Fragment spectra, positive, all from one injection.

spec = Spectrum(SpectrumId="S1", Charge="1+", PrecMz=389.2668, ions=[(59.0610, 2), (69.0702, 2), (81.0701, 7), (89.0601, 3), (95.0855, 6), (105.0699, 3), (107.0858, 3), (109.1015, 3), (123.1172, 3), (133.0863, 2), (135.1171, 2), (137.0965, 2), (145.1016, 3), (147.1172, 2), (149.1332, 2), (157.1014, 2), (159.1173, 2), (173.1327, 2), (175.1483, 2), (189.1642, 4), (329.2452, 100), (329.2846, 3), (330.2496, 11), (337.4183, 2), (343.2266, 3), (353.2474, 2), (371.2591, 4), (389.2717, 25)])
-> C22H38NaO4+; most likely C22H38O4 as [M+Na]+. No structure assigned. Class: Prenol lipids. Confidence 0.94. tR 3.9 min.
Possible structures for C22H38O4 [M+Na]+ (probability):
- CC(=O)OC1(C)CCC2C(C)(C)CCCC2(C)C1CCC(C)CC(=O)O, p=0.07
- C=CC(C)(O)CCC1C(C)(O)CC(OC(C)=O)C2C(C)(C)CCCC21C, p=0.05
- something else, p=0.88
Annotated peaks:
- 81.0701: C6H9+
- 95.0855: C7H11+
- 329.2452: C20H34NaO2+ (C2H4O2 lost)

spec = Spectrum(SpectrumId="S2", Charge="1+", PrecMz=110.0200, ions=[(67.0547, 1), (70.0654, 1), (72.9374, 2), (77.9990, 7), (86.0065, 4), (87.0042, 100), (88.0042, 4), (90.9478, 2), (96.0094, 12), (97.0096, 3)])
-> No annotation. tR 4.1 min.

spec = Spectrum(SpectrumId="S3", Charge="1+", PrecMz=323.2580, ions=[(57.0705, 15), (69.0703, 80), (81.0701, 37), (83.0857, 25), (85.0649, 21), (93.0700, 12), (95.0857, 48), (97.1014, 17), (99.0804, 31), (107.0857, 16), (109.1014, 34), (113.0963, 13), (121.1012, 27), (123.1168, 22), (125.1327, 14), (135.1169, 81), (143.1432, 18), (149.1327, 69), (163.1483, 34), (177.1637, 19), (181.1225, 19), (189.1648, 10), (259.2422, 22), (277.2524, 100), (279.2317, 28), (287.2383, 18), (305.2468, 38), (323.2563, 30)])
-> C20H35O3+; most likely C20H34O3 as [M+H]+. No structure assigned. Class: Prenol lipids. Confidence 0.87. tR 4.2 min.
Possible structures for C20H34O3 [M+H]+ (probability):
- Imbricatolic Acid, C=C1CCC2C(C)(C(=O)O)CCCC2(C)C1CCC(C)CCO, p=0.13
- something else, p=0.87
Annotated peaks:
- 57.0705: C4H9+
- 69.0703: C5H9+
- 81.0701: C6H9+
- 83.0857: C6H11+
- 85.0649: C5H9O+
- 93.0700: C7H9+
- 95.0857: C7H11+
- 97.1014: C7H13+
- 99.0804: C6H11O+
- 107.0857: C8H11+
- 109.1014: C8H13+
- 113.0963: C7H13O+
- 121.1012: C9H13+
- 123.1168: C9H15+
- 125.1327: C9H17+ (C11H18O3 lost)
- 135.1169: C10H15+ (C10H20O3 lost)
- 143.1432: C9H19O+ (C11H16O2 lost)
- 149.1327: C11H17+ (C9H18O3 lost)
- 163.1483: C12H19+ (C8H16O3 lost)
- 177.1637: C13H21+ (C7H14O3 lost)
- 181.1225: C11H17O2+ (C9H18O lost)
- 189.1648: C14H21+ (C6H14O3 lost)
- 259.2422: C19H31+ (CH2O2 + H2O lost)
- 277.2524: C19H33O+ (CH2O2 lost)
- 279.2317: C18H31O2+ (C2H4O lost)
- 287.2383: C20H31O+ (2 H2O lost)
- 305.2468: C20H33O2+ (H2O lost)
- 323.2563: precursor

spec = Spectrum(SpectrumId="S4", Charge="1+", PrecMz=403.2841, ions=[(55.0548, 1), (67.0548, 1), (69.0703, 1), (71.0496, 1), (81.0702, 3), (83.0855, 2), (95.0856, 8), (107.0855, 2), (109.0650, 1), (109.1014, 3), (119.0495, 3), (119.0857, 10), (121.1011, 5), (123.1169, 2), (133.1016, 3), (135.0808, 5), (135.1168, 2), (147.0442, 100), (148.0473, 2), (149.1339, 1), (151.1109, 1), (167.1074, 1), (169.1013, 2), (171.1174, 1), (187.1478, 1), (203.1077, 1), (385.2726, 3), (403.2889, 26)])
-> Composition C25H39O4+; not identified further. Confidence 0.95. tR 4.1 min.
Annotated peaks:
- 95.0856: C7H11+
- 119.0857: C9H11+
- 121.1011: C9H13+
- 135.0808: C9H11O+
- 147.0442: C9H7O2+
- 403.2889: precursor

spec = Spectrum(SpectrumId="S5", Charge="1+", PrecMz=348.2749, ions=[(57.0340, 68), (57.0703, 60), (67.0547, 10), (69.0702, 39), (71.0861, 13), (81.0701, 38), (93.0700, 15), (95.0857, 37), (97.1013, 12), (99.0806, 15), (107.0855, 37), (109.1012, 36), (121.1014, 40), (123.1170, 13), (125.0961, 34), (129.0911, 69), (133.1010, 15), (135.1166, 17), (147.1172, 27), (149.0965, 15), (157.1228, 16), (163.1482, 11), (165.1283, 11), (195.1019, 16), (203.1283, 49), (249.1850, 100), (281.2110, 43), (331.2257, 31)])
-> C18H38NO5+; most likely C18H34O5 as [M+NH4]+. No structure assigned. Confidence 0.99. tR 4.2 min.
Annotated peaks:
- 57.0340: C3H5O+
- 57.0703: C4H9+
- 67.0547: C5H7+
- 69.0702: C5H9+
- 71.0861: C5H11+
- 81.0701: C6H9+
- 93.0700: C7H9+
- 95.0857: C7H11+
- 97.1013: C7H13+
- 99.0806: C6H11O+
- 107.0855: C8H11+
- 109.1012: C8H13+
- 121.1014: C9H13+
- 123.1170: C9H15+
- 125.0961: C8H13O+
- 129.0911: C7H13O2+
- 133.1010: C10H13+
- 135.1166: C10H15+
- 147.1172: C11H15+
- 149.0965: C10H13O+ (C8H25NO4 lost)
- 157.1228: C9H17O2+ (C9H21NO3 lost)
- 163.1482: C12H19+ (C6H19NO5 lost)
- 165.1283: C11H17O+ (C7H21NO4 lost)
- 203.1283: C10H19O4+ (C8H19NO lost)
- 249.1850: C16H25O2+ (C2H13NO3 lost)
- 281.2110: C17H29O3+ (CH9NO2 lost)

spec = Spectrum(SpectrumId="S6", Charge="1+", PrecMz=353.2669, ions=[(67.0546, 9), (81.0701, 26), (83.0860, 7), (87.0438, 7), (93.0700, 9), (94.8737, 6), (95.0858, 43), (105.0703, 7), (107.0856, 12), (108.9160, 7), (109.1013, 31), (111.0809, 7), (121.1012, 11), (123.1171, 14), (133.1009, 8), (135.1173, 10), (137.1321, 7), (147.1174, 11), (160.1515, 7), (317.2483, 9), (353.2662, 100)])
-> [M+H]+ of C21H36O4. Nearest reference: MG 18:3; the fit is partial. Double-bond position and branching are not determined. Class: monoacylglycerol. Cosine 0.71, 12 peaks. tR 4.2 min.
Annotated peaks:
- 67.0546: C5H7+
- 81.0701: C6H9+
- 83.0860: C6H11+
- 93.0700: C7H9+
- 95.0858: C7H11+
- 105.0703: C8H9+
- 107.0856: C8H11+
- 109.1013: C8H13+
- 121.1012: C9H13+
- 123.1171: C9H15+
- 133.1009: C10H13+
- 135.1173: C10H15+
- 353.2662: precursor

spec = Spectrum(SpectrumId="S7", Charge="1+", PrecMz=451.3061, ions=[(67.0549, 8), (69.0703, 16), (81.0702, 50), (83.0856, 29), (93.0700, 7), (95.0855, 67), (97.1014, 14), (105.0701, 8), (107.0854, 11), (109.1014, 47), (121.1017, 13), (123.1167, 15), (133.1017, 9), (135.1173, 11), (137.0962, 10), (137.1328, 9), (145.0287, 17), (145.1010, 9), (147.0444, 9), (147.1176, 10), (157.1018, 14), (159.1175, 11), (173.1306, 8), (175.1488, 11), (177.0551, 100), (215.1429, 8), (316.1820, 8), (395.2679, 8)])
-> C26H43O6+; most likely C26H42O6 as [M+H]+. No structure assigned. Confidence 0.94. tR 4.2 min.
Annotated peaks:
- 67.0549: C5H7+
- 69.0703: C5H9+
- 81.0702: C6H9+
- 83.0856: C6H11+
- 93.0700: C7H9+
- 95.0855: C7H11+
- 97.1014: C7H13+
- 105.0701: C8H9+
- 107.0854: C8H11+
- 109.1014: C8H13+
- 121.1017: C9H13+
- 123.1167: C9H15+
- 133.1017: C10H13+
- 135.1173: C10H15+
- 137.0962: C9H13O+
- 137.1328: C10H17+
- 145.0287: C9H5O2+
- 145.1010: C11H13+
- 147.0444: C9H7O2+
- 147.1176: C11H15+
- 157.1018: C12H13+
- 159.1175: C12H15+
- 175.1488: C13H19+
- 177.0551: C10H9O3+
- 215.1429: C15H19O+

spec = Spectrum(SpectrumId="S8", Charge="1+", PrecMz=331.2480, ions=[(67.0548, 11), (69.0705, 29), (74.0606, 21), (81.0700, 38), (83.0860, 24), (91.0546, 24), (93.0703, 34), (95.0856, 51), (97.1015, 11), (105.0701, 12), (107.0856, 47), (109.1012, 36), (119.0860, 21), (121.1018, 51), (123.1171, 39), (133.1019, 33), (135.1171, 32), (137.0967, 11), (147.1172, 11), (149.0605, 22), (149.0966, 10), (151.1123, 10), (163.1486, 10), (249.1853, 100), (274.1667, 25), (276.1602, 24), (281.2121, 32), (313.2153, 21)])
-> C18H35O5+; most likely C18H34O5 as [M+H]+. No structure assigned. Class: Fatty Acyls. Confidence 0.96. tR 4.2 min.
Annotated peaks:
- 67.0548: C5H7+
- 69.0705: C5H9+
- 81.0700: C6H9+
- 83.0860: C6H11+
- 91.0546: C7H7+
- 93.0703: C7H9+
- 95.0856: C7H11+
- 97.1015: C7H13+
- 105.0701: C8H9+
- 107.0856: C8H11+
- 109.1012: C8H13+
- 119.0860: C9H11+
- 121.1018: C9H13+
- 123.1171: C9H15+
- 133.1019: C10H13+ (C8H22O5 lost)
- 135.1171: C10H15+ (C8H20O5 lost)
- 137.0967: C9H13O+ (C9H22O4 lost)
- 147.1172: C11H15+ (C7H20O5 lost)
- 149.0605: C9H9O2+ (C9H26O3 lost)
- 149.0966: C10H13O+ (C8H22O4 lost)
- 151.1123: C10H15O+ (C8H20O4 lost)
- 163.1486: C12H19+ (C6H16O5 lost)
- 249.1853: C16H25O2+ (C2H10O3 lost)
- 281.2121: C17H29O3+ (CH6O2 lost)

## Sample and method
Source given for the study: environmental samples
Acquired on: Q Exactive
Study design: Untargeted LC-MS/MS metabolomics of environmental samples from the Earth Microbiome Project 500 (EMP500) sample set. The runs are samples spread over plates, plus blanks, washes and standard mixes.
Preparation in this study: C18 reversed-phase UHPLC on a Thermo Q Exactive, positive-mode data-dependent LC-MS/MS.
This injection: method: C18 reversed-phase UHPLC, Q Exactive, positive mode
Dataset: EMP 500 Metabolomics
